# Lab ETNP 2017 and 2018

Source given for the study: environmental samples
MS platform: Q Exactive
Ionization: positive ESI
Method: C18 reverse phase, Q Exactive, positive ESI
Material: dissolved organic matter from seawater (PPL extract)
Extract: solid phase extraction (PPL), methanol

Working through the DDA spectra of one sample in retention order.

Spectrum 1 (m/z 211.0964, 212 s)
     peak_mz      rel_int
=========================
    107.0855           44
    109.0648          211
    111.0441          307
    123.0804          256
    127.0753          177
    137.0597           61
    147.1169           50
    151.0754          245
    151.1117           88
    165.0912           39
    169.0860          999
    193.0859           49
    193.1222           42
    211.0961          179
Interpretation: Ion formula C11H15O4+; adduct and structure open.
Peaks: 211.0961 C11H15O4+ precursor; 193.0859 C11H13O3+ (H2O lost); 169.0860 C9H13O3+ (C2H2O lost); 151.0754 C9H11O2+ (C2H4O2 lost); 137.0597 C8H9O2+ (C3H6O2 lost); 127.0753 C7H11O2+ (C4H4O2 lost); 111.0441 C6H7O2+; 109.0648 C7H9O+; 107.0855 C8H11+

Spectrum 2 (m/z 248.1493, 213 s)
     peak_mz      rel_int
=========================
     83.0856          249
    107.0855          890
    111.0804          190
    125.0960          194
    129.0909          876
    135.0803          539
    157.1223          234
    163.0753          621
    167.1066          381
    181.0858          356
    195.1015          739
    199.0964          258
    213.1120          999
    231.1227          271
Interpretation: Ion formula C11H22NO5+; adduct and structure open.
Peaks: 231.1227 C11H19O5+ (NH3 lost); 213.1120 C11H17O4+ (H2O + NH3 lost); 199.0964 C10H15O4+ (CH7NO lost); 195.1015 C11H15O3+ (2 H2O + NH3 lost); 181.0858 C10H13O3+ (CH9NO2 lost); 167.1066 C10H15O2+ (CH7NO3 lost); 163.0753 C10H11O2+ (CH11NO3 lost); 157.1223 C9H17O2+ (C2H5NO3 lost); 135.0803 C9H11O+; 129.0909 C7H13O2+; 125.0960 C8H13O+; 111.0804 C7H11O+; 107.0855 C8H11+; 83.0856 C6H11+

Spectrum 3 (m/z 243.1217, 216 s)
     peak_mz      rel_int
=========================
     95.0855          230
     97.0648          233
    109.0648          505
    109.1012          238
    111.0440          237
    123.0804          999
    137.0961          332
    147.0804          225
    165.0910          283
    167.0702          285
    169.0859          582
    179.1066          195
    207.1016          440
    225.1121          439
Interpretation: Ion formula C12H19O5+; adduct and structure open. Another ion of the same compound would help confirm this.
Peaks: 225.1121 C12H17O4+ (H2O lost); 207.1016 C12H15O3+ (2 H2O lost); 179.1066 C11H15O2+ (CH2O2 + H2O lost); 169.0859 C9H13O3+ (C3H6O2 lost); 167.0702 C9H11O3+ (C3H8O2 lost); 165.0910 C10H13O2+ (C2H6O3 lost); 147.0804 C10H11O+ (C2H8O4 lost); 137.0961 C9H13O+; 111.0440 C6H7O2+; 109.1012 C8H13+; 109.0648 C7H9O+; 97.0648 C6H9O+; 95.0855 C7H11+

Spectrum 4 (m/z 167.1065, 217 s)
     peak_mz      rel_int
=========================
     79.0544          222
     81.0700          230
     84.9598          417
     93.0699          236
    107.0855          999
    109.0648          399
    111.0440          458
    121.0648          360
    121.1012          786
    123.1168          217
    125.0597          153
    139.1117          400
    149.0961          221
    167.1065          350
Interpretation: Ion formula C10H15O2+; adduct and structure open.
Peaks: 167.1065 C10H15O2+ precursor; 149.0961 C10H13O+ (H2O lost); 139.1117 C9H15O+ (CO lost); 125.0597 C7H9O2+ (C3H6 lost); 123.1168 C9H15+ (CO2 lost); 121.0648 C8H9O+ (C2H6O lost); 111.0440 C6H7O2+ (C4H8 lost); 109.0648 C7H9O+ (C3H6O lost); 107.0855 C8H11+ (C2H4O2 lost); 93.0699 C7H9+ (C3H6O2 lost); 81.0700 C6H9+ (C4H6O2 lost); 79.0544 C6H7+ (C4H8O2 lost)

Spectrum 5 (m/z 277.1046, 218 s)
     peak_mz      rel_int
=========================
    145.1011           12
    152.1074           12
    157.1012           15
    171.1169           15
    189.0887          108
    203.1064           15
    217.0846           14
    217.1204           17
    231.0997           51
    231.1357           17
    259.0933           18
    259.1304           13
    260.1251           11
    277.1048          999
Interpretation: C13H18NaO5+; most likely C13H18O5 as [M+Na]+. No structure assigned.
Peaks: 277.1048 C13H18NaO5+ precursor; 259.0933 C13H16NaO4+ (H2O lost); 231.0997 C12H16NaO3+ (CH2O2 lost); 203.1064 C13H15O2+ (H3NaO3 lost); 189.0887 C10H14NaO2+ (C3H4O3 lost); 157.1012 C12H13+; 145.1011 C11H13+

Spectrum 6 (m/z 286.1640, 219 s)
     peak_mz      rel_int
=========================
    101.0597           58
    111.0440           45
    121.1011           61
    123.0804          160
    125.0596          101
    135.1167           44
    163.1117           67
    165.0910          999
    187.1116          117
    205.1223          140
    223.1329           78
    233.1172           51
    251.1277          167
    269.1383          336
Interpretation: C14H24NO5+; most likely C14H20O5 as [M+NH4]+. No structure assigned.
Peaks: 269.1383 C14H21O5+ (NH3 lost); 251.1277 C14H19O4+ (H2O + NH3 lost); 233.1172 C14H17O3+ (2 H2O + NH3 lost); 223.1329 C13H19O3+ (CH5NO2 lost); 205.1223 C13H17O2+ (CH7NO3 lost); 187.1116 C13H15O+ (CH9NO4 lost); 165.0910 C10H13O2+; 163.1117 C11H15O+; 135.1167 C10H15+; 125.0596 C7H9O2+; 111.0440 C6H7O2+; 101.0597 C5H9O2+

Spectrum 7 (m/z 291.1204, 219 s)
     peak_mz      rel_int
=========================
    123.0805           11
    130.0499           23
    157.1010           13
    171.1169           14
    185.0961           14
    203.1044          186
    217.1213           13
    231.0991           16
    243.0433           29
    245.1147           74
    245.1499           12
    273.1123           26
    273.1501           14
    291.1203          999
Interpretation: Ion formula C14H20NaO5+; adduct and structure open.
Peaks: 291.1203 C14H20NaO5+ precursor; 245.1147 C13H18NaO3+ (CH2O2 lost); 231.0991 C12H16NaO3+ (C2H4O2 lost); 203.1044 C11H16NaO2+ (C3H4O3 lost); 185.0961 C13H13O+; 171.1169 C13H15+; 157.1010 C12H13+

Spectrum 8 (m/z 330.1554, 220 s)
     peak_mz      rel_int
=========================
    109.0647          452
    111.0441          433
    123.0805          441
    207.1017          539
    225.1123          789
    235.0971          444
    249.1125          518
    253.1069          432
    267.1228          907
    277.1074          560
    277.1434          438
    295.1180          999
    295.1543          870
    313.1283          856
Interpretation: Ion formula C15H24NO7+; adduct and structure open.
Peaks: 313.1283 C15H21O7+ (NH3 lost); 295.1180 C15H19O6+ (H2O + NH3 lost); 277.1074 C15H17O5+ (2 H2O + NH3 lost); 267.1228 C14H19O5+ (CH5NO2 lost); 253.1069 C13H17O5+ (C2H7NO2 lost); 249.1125 C14H17O4+ (CH7NO3 lost); 235.0971 C13H15O4+ (C2H9NO3 lost); 225.1123 C12H17O4+; 207.1017 C12H15O3+; 111.0441 C6H7O2+; 109.0647 C7H9O+

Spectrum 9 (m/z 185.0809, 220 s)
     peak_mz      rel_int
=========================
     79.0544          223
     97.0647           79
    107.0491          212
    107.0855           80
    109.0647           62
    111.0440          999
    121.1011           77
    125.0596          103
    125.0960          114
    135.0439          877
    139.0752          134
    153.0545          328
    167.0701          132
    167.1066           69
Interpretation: Ion formula C9H13O4+; adduct and structure open.
Peaks: 167.0701 C9H11O3+ (H2O lost); 153.0545 C8H9O3+ (CH4O lost); 139.0752 C8H11O2+ (CH2O2 lost); 135.0439 C8H7O2+ (CH6O2 lost); 125.0596 C7H9O2+ (C2H4O2 lost); 111.0440 C6H7O2+ (C3H6O2 lost); 109.0647 C7H9O+ (C2H4O3 lost); 107.0855 C8H11+ (CH2O4 lost); 107.0491 C7H7O+ (C2H6O3 lost); 97.0647 C6H9O+ (C3H4O3 lost); 79.0544 C6H7+

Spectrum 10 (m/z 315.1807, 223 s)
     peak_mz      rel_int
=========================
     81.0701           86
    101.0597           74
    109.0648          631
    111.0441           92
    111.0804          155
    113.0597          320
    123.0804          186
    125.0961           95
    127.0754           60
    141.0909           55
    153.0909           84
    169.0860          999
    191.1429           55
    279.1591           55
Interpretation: Ion formula C16H27O6+; adduct and structure open.
Peaks: 279.1591 C16H23O4+ (2 H2O lost); 191.1429 C13H19O+; 169.0860 C9H13O3+; 153.0909 C9H13O2+; 141.0909 C8H13O2+; 127.0754 C7H11O2+; 125.0961 C8H13O+; 113.0597 C6H9O2+; 111.0804 C7H11O+; 111.0441 C6H7O2+; 109.0648 C7H9O+; 101.0597 C5H9O2+; 81.0701 C6H9+

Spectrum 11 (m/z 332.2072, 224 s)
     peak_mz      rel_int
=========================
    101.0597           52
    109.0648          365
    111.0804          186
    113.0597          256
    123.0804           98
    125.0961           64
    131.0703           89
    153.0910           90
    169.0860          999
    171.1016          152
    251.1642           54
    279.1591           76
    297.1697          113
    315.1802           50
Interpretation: Ion formula C16H30NO6+; adduct and structure open.
Peaks: 315.1802 C16H27O6+ (NH3 lost); 297.1697 C16H25O5+ (H2O + NH3 lost); 279.1591 C16H23O4+ (2 H2O + NH3 lost); 251.1642 C15H23O3+ (CH7NO3 lost); 171.1016 C9H15O3+; 169.0860 C9H13O3+; 153.0910 C9H13O2+; 131.0703 C6H11O3+; 125.0961 C8H13O+; 113.0597 C6H9O2+; 111.0804 C7H11O+; 109.0648 C7H9O+; 101.0597 C5H9O2+

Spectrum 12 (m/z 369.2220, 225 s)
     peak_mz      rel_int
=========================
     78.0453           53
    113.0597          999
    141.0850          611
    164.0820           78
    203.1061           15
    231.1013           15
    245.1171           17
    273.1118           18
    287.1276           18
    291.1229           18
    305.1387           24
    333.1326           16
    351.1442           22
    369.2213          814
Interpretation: Unassigned.
